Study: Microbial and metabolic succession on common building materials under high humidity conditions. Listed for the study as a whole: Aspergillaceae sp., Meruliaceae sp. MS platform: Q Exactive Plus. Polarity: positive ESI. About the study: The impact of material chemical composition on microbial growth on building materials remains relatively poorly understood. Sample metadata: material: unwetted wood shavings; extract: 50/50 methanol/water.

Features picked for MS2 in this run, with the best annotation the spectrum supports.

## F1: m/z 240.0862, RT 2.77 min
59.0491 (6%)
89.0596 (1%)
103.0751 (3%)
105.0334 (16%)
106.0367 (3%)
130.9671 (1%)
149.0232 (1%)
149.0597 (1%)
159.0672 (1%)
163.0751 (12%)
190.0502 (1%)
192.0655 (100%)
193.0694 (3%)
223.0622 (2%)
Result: Best ion formula, uncertain: C11H14NO5+. (p = 0.68).
Peak assignments: 59.0491 = C3H7O+; 105.0334 = C7H5O+; 163.0751 = C10H11O2+; 192.0655 = C10H10NO3+

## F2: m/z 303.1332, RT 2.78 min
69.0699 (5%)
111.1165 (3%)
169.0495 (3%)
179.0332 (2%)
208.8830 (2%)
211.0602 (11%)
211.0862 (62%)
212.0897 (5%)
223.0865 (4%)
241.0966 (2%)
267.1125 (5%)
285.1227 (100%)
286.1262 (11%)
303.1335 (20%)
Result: Best ion formula, uncertain: C16H19N2O4+. (p = 0.69).
Peak assignments: 69.0699 = C5H9+; 211.0862 = C13H11N2O+; 223.0865 = C14H11N2O+; 267.1125 = C16H15N2O2+; 285.1227 = C16H17N2O3+; 303.1335 = C16H19N2O4+ precursor

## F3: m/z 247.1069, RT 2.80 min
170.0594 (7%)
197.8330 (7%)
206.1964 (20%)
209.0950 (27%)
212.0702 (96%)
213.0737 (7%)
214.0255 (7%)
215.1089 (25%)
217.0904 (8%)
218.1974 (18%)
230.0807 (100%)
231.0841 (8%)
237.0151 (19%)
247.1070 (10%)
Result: Composition C13H15N2O3+; not identified further. (p = 0.98).
Peak assignments: 170.0594 = C11H8NO+; 212.0702 = C13H10NO2+; 230.0807 = C13H12NO3+; 247.1070 = C13H15N2O3+ precursor

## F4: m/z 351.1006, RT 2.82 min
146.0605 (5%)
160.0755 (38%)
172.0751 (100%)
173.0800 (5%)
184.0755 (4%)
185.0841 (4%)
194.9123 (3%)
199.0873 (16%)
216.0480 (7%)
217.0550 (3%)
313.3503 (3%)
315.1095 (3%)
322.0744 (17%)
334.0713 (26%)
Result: Best formula C16H18N2O5S as [M+H]+; not identified further.
Peak assignments: 146.0605 = C9H8NO+; 160.0755 = C10H10NO+; 172.0751 = C11H10NO+; 199.0873 = C12H11N2O+; 216.0480 = C12H10NOS+; 322.0744 = C15H16NO5S+

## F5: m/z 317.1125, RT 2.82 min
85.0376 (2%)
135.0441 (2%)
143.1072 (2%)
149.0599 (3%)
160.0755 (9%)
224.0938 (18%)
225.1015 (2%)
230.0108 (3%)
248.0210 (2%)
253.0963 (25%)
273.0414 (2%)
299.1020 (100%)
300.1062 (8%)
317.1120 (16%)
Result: Best formula C16H16N2O5 as [M+H]+; not identified further.
Peak assignments: 160.0755 = C10H10NO+; 224.0938 = C14H12N2O+•; 253.0963 = C15H13N2O2+; 299.1020 = C16H15N2O4+; 317.1120 = C16H17N2O5+ precursor

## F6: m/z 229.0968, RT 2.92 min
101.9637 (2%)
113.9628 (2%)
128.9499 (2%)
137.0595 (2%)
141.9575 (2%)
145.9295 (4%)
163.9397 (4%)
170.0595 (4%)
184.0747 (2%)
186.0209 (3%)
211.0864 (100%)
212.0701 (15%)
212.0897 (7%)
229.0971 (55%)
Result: Ion C13H13N2O2+, likely [M+H]+ of C13H12N2O2; structure open. (p = 0.95).
Structure candidates for C13H12N2O2 [M+H]+, most likely first: 2-(2-aminoanilino)benzoic acid, Nc1ccccc1Nc1ccccc1C(=O)O (0.13); something else (0.87)
Peak assignments: 211.0864 = C13H11N2O+; 212.0701 = C13H10NO2+; 229.0971 = C13H13N2O2+ precursor

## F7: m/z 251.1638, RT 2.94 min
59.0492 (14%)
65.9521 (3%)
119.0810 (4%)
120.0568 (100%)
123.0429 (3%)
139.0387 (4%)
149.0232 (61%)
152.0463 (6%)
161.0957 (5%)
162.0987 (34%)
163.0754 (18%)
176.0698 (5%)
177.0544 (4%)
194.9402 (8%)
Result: Ion C15H23O3+, likely [M+H]+ of C15H22O3; structure open. (p = 0.92).
Peak assignments: 59.0492 = C3H7O+; 120.0568 = C8H8O+•; 161.0957 = C11H13O+; 163.0754 = C10H11O2+

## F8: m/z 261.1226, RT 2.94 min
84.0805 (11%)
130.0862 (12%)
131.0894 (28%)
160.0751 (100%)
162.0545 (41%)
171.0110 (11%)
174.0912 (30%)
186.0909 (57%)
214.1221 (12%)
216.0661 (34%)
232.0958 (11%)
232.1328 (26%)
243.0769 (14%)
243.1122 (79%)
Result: Ion C14H17N2O3+, likely [M+H]+ of C14H16N2O3; structure open. (p = 0.82).
Peak assignments: 84.0805 = C5H10N+; 130.0862 = C6H12NO2+; 160.0751 = C10H10NO+; 162.0545 = C9H8NO2+; 174.0912 = C11H12NO+; 186.0909 = C12H12NO+; 216.0661 = C12H10NO3+; 232.0958 = C13H14NO3+; 243.1122 = C14H15N2O2+

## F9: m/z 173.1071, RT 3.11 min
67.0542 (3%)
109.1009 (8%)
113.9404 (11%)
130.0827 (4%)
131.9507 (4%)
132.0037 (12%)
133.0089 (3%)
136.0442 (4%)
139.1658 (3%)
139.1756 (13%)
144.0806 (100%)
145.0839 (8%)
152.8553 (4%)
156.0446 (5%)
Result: Composition C11H13N2+; not identified further. (p = 0.93).
Peak assignments: 144.0806 = C10H10N+

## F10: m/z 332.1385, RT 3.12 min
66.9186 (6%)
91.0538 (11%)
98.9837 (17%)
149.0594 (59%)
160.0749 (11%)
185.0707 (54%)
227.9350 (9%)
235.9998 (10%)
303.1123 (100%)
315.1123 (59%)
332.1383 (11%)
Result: Level 4: C20H17N3O2 | [M+H]+.
Peak assignments: 91.0538 = C7H7+; 149.0594 = C9H9O2+; 160.0749 = C10H10NO+; 185.0707 = C11H9N2O+; 303.1123 = C19H15N2O2+; 315.1123 = C20H15N2O2+; 332.1383 = C20H18N3O2+ precursor

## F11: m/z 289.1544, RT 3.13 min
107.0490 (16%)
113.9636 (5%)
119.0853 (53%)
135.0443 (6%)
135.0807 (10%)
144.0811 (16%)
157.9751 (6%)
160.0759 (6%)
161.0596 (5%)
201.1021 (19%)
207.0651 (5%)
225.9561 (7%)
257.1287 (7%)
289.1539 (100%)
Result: Best formula C16H20N2O3 as [M+H]+; not identified further.
Peak assignments: 107.0490 = C7H7O+; 119.0853 = C9H11+; 135.0443 = C8H7O2+; 135.0807 = C9H11O+; 144.0811 = C10H10N+; 160.0759 = C10H10NO+; 161.0596 = C10H9O2+; 201.1021 = C12H13N2O+; 257.1287 = C15H17N2O2+; 289.1539 = C16H21N2O3+ precursor

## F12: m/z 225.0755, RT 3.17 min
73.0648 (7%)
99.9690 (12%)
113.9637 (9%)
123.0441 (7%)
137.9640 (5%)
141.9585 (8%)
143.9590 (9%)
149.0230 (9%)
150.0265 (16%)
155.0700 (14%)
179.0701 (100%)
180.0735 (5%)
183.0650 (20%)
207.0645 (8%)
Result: Ion C11H13O5+, likely [M+H]+ of C11H12O5; structure open. (p = 0.95).
Peak assignments: 73.0648 = C4H9O+; 123.0441 = C7H7O2+; 149.0230 = C8H5O3+; 155.0700 = C8H11O3+; 179.0701 = C10H11O3+; 183.0650 = C9H11O4+; 207.0645 = C11H11O4+

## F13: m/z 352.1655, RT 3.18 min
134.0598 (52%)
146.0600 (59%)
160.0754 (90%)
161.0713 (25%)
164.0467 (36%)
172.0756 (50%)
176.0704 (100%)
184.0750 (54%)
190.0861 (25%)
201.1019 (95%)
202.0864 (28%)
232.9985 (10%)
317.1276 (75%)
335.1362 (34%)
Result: Ion C20H22N3O3+; neutral C20H21N3O3, RDBE 12; structure open.
Peak assignments: 134.0598 = C8H8NO+; 146.0600 = C9H8NO+; 160.0754 = C10H10NO+; 161.0713 = C9H9N2O+; 164.0467 = C9H8O3+•; 172.0756 = C11H10NO+; 176.0704 = C10H10NO2+; 184.0750 = C12H10NO+; 190.0861 = C11H12NO2+; 201.1019 = C12H13N2O+; 202.0864 = C12H12NO2+; 317.1276 = C20H17N2O2+

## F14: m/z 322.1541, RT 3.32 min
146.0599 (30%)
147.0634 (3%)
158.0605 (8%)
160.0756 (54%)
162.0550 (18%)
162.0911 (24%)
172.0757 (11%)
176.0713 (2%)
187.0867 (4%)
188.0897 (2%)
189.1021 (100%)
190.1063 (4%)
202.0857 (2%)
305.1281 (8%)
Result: Ion C19H20N3O2+, likely [M+H]+ of C19H19N3O2; structure open. (p = 0.88).
Peak assignments: 146.0599 = C9H8NO+; 158.0605 = C10H8NO+; 160.0756 = C10H10NO+; 162.0550 = C9H8NO2+; 162.0911 = C10H12NO+; 172.0757 = C11H10NO+; 189.1021 = C11H13N2O+; 305.1281 = C19H17N2O2+

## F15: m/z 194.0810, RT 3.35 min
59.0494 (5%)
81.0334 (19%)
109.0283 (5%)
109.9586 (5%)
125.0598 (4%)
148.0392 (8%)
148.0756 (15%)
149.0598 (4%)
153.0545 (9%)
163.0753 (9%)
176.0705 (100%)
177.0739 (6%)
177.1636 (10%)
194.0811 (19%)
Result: Ion C10H12NO3+, likely [M+H]+ of C10H11NO3; structure open. (p = 0.87).
Peak assignments: 59.0494 = C3H7O+; 81.0334 = C5H5O+; 109.0283 = C6H5O2+; 125.0598 = C7H9O2+; 148.0392 = C8H6NO2+; 148.0756 = C9H10NO+; 149.0598 = C9H9O2+; 153.0545 = C8H9O3+; 176.0705 = C10H10NO2+; 194.0811 = C10H12NO3+ precursor

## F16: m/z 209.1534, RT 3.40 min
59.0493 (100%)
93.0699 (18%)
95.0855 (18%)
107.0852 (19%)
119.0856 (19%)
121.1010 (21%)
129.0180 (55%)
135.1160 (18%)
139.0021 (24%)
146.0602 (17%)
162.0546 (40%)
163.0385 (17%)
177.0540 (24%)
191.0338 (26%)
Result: Composition C13H21O2+; not identified further. (p = 1.00).
Structure candidates for C13H20O2 [M+H]+, most likely first: CC(=O)C=CC12OC1(C)CCCC2(C)C (0.30); Carvyl propionate, C=C(C)C1CC=C(C)C(OC(=O)CC)C1 (0.04); something else (0.66)
Peak assignments: 59.0493 = C3H7O+; 93.0699 = C7H9+; 95.0855 = C7H11+; 107.0852 = C8H11+; 119.0856 = C9H11+; 121.1010 = C9H13+; 135.1160 = C10H15+

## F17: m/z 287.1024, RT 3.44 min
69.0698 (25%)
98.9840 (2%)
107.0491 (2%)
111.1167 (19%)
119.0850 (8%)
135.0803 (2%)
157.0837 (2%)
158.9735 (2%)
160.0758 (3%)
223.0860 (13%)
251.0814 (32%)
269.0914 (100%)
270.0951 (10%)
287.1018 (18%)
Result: Ion C15H15N2O4+, likely [M+H]+ of C15H14N2O4; structure open. (p = 0.80).
Structure candidates for C15H14N2O4 [M+H]+, most likely first: Nc1ccc(Cc2ccc(N)c(C(=O)O)c2)cc1C(=O)O (0.29); Griseoluteic acid, COc1ccc(CO)c2c1Nc1c(cccc1C(=O)O)N2 (0.07); something else (0.64)
Peak assignments: 69.0698 = C5H9+; 119.0850 = C9H11+; 223.0860 = C14H11N2O+; 251.0814 = C15H11N2O2+; 269.0914 = C15H13N2O3+; 287.1018 = C15H15N2O4+ precursor

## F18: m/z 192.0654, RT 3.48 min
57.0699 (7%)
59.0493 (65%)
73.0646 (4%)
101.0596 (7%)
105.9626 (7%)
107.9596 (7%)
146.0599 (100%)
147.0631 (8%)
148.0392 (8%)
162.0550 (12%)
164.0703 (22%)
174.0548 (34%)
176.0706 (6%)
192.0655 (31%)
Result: Ion C10H10NO3+, likely [M+H]+ of C10H9NO3; structure open. (p = 0.84).
Peak assignments: 146.0599 = C9H8NO+; 148.0392 = C8H6NO2+; 162.0550 = C9H8NO2+; 164.0703 = C9H10NO2+; 174.0548 = C10H8NO2+; 192.0655 = C10H10NO3+ precursor

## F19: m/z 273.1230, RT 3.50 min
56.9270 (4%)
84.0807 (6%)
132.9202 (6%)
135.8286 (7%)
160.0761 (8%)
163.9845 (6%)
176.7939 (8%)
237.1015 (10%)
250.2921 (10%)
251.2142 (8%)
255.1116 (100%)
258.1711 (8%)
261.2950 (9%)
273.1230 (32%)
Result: Ion C15H17N2O3+, likely [M+H]+ of C15H16N2O3; structure open. (p = 0.93).
Structure candidates for C15H16N2O3 [M+H]+, most likely first: 2-morpholin-4-yl-5-pyrrol-1-ylbenzoic acid, O=C(O)c1cc(-n2cccc2)ccc1N1CCOCC1 (0.37); something else (0.63)
Peak assignments: 84.0807 = C5H10N+; 160.0761 = C10H10NO+; 237.1015 = C15H13N2O+; 255.1116 = C15H15N2O2+; 273.1230 = C15H17N2O3+ precursor

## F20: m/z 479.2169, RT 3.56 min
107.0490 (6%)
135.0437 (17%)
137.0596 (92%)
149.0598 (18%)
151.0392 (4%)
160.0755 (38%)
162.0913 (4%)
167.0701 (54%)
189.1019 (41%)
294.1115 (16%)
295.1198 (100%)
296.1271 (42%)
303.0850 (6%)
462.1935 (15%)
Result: Composition C27H31N2O6+; not identified further. (p = 0.96).
Peak assignments: 107.0490 = C7H7O+; 135.0437 = C8H7O2+; 137.0596 = C8H9O2+; 149.0598 = C9H9O2+; 151.0392 = C8H7O3+; 160.0755 = C10H10NO+; 162.0913 = C10H12NO+; 167.0701 = C9H11O3+; 189.1019 = C11H13N2O+; 294.1115 = C18H16NO3+; 295.1198 = C18H17NO3+•; 296.1271 = C18H18NO3+; 303.0850 = C16H15O6+

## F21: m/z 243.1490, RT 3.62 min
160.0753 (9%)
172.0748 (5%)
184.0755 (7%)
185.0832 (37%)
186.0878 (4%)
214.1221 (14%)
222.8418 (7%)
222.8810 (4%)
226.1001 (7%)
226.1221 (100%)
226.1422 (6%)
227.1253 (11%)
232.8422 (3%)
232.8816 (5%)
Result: Ion C15H19N2O+, likely [M+H]+ of C15H18N2O; structure open. (p = 0.96).
Structure candidates for C15H18N2O [M+H]+, most likely first: Huperzine A, CC=C1C2C=C(C)CC1(N)c1ccc(O)nc1C2 (0.24); something else (0.76)
Peak assignments: 160.0753 = C10H10NO+; 172.0748 = C11H10NO+; 184.0755 = C12H10NO+; 185.0832 = C12H11NO+•; 214.1221 = C14H16NO+; 226.1221 = C15H16NO+

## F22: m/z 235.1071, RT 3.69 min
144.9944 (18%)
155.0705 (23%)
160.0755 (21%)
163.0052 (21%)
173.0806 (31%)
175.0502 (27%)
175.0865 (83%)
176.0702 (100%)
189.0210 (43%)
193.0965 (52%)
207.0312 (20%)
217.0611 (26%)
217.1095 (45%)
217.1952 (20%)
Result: Ion C12H15N2O3+, likely [M+H]+ of C12H14N2O3; structure open. (p = 0.93).
Peak assignments: 155.0705 = C8H11O3+; 160.0755 = C10H10NO+; 175.0502 = C9H7N2O2+; 175.0865 = C10H11N2O+; 176.0702 = C10H10NO2+; 193.0965 = C10H13N2O2+

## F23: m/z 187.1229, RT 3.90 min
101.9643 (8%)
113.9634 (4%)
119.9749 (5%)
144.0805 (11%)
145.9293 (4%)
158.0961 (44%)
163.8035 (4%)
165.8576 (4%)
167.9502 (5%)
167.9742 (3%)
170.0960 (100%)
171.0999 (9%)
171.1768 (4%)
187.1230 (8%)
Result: Ion C12H15N2+, likely [M+H]+ of C12H14N2; structure open. (p = 0.96).
Peak assignments: 144.0805 = C10H10N+; 158.0961 = C11H12N+; 170.0960 = C12H12N+; 187.1230 = C12H15N2+ precursor

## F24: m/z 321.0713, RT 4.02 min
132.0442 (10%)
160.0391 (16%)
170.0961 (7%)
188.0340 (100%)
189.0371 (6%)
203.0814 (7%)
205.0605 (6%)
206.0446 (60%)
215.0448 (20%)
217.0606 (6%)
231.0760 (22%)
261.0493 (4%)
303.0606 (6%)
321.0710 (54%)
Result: Ion C14H13N2O7+, likely [M+H]+ of C14H12N2O7; structure open. Likely class: Carboxylic acids and derivatives. (p = 0.99).
Structure candidates for C14H12N2O7 [M+H]+, most likely first: O=C(O)CC(NC(=O)c1cc(=O)[nH]c2c(O)cccc12)C(=O)O (in silico) (0.15); something else (0.85)
Peak assignments: 132.0442 = C8H6NO+; 160.0391 = C9H6NO2+; 170.0961 = C12H12N+; 188.0340 = C10H6NO3+; 203.0814 = C11H11N2O2+; 205.0605 = C10H9N2O3+; 206.0446 = C10H8NO4+; 215.0448 = C11H7N2O3+; 217.0606 = C11H9N2O3+; 231.0760 = C12H11N2O3+; 303.0606 = C14H11N2O6+; 321.0710 = C14H13N2O7+ precursor

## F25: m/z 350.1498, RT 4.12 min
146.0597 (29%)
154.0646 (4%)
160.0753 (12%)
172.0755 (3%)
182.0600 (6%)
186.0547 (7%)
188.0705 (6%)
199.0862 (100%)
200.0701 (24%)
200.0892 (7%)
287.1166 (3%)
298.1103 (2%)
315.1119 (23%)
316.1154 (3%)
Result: Ion C20H20N3O3+, likely [M+H]+ of C20H19N3O3; structure open. (p = 0.91).
Peak assignments: 146.0597 = C9H8NO+; 160.0753 = C10H10NO+; 182.0600 = C12H8NO+; 186.0547 = C11H8NO2+; 188.0705 = C11H10NO2+; 199.0862 = C12H11N2O+; 200.0701 = C12H10NO2+; 315.1119 = C20H15N2O2+

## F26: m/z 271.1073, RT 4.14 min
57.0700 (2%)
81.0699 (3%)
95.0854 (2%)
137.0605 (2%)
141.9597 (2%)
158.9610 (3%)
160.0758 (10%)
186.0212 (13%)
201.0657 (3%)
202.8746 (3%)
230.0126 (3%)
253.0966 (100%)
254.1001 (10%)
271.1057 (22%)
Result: Ion C15H15N2O3+, likely [M+H]+ of C15H14N2O3; structure open. (p = 0.72).
Structure candidates for C15H14N2O3 [M+H]+, most likely first: O=C(NCCc1c[nH]c2ccc(O)cc12)c1ccco1 (in silico) (0.14); Cn1c2c(c(=O)c3ccccc31)C(=O)N1CCCC21O (0.06); something else (0.80)
Peak assignments: 160.0758 = C10H10NO+; 253.0966 = C15H13N2O2+; 271.1057 = C15H15N2O3+ precursor

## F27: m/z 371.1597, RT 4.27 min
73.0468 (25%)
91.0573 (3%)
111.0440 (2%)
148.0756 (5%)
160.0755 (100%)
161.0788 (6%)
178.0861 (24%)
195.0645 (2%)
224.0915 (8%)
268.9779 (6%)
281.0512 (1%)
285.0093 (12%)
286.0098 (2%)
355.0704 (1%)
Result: Ion C20H23N2O5+, likely [M+H]+ of C20H22N2O5; structure open. (p = 0.99).
Peak assignments: 148.0756 = C9H10NO+; 160.0755 = C10H10NO+; 178.0861 = C10H12NO2+; 224.0915 = C11H14NO4+

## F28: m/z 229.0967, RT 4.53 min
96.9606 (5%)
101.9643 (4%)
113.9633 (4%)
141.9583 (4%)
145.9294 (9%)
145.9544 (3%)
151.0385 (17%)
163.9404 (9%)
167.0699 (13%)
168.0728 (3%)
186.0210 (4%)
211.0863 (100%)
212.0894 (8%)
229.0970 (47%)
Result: Ion C13H13N2O2+, likely [M+H]+ of C13H12N2O2; structure open. (p = 0.91).
Peak assignments: 211.0863 = C13H11N2O+; 229.0970 = C13H13N2O2+ precursor

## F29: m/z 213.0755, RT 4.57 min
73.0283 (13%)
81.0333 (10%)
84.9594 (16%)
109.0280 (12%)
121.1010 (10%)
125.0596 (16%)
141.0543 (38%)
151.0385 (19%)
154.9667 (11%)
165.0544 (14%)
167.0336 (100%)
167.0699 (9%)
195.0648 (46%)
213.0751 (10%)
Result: Ion C10H13O5+, likely [M+H]+ of C10H12O5; structure open. Likely class: Organooxygen compounds. (p = 0.99).
Peak assignments: 73.0283 = C3H5O2+; 81.0333 = C5H5O+; 109.0280 = C6H5O2+; 125.0596 = C7H9O2+; 141.0543 = C7H9O3+; 151.0385 = C8H7O3+; 165.0544 = C9H9O3+; 167.0336 = C8H7O4+; 167.0699 = C9H11O3+; 195.0648 = C10H11O4+; 213.0751 = C10H13O5+ precursor

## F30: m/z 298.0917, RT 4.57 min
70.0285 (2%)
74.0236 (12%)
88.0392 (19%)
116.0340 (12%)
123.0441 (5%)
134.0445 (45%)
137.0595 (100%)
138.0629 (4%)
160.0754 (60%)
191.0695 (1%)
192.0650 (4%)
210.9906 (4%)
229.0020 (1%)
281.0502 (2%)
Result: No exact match. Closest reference: Phenylacetylaspartic acid, O=C(O)CC(NC(=O)Cc1ccccc1)C(=O)O ([M+H]+ 252.0866), shifted by +46.0055 (+CH2O2). Ion C13H16NO7+, neutral C13H15NO7. The formula is firmer than the structure.
Peak assignments: 70.0285 = C3H4NO+; 74.0236 = C2H4NO2+; 88.0392 = C3H6NO2+; 116.0340 = C4H6NO3+; 134.0445 = C4H8NO4+; 137.0595 = C8H9O2+; 192.0650 = C10H10NO3+

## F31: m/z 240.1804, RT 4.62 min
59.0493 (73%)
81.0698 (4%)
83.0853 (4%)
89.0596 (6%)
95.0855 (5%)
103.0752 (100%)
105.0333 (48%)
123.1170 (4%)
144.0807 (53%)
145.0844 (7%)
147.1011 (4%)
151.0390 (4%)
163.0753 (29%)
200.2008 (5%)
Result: Best structure, with high confidence: Tetraglyme, COCCOCCOCCOCCOC (C10H22O5, [M+NH4]+). (p = 0.93).
Structure candidates for C10H22O5 [M+NH4]+, most likely first: Tetraglyme, COCCOCCOCCOCCOC (0.93); something else (0.07)
Peak assignments: 59.0493 = C3H7O+; 83.0853 = C6H11+; 89.0596 = C4H9O2+ (piece *COCCOC); 95.0855 = C7H11+; 103.0752 = C5H11O2+ (piece *CCOCCOC); 123.1170 = C9H15+

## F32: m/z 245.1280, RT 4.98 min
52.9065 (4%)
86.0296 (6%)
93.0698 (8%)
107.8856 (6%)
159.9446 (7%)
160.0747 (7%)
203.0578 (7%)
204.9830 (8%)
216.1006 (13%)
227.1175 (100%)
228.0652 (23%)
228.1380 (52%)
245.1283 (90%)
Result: Composition C14H17N2O2+; not identified further. (p = 0.93).
Peak assignments: 93.0698 = C7H9+; 160.0747 = C10H10NO+; 216.1006 = C13H14NO2+; 227.1175 = C14H15N2O+; 245.1283 = C14H17N2O2+ precursor

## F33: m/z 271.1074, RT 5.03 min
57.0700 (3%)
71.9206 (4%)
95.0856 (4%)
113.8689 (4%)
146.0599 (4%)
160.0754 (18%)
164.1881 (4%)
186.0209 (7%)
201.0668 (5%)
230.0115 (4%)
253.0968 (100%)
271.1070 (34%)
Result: Ion C15H15N2O3+, likely [M+H]+ of C15H14N2O3; structure open. (p = 0.72).
Structure candidates for C15H14N2O3 [M+H]+, most likely first: O=C(NCCc1c[nH]c2ccc(O)cc12)c1ccco1 (in silico) (0.14); Cn1c2c(c(=O)c3ccccc31)C(=O)N1CCCC21O (0.06); something else (0.80)
Peak assignments: 146.0599 = C9H8NO+; 160.0754 = C10H10NO+; 253.0968 = C15H13N2O2+; 271.1070 = C15H15N2O3+ precursor
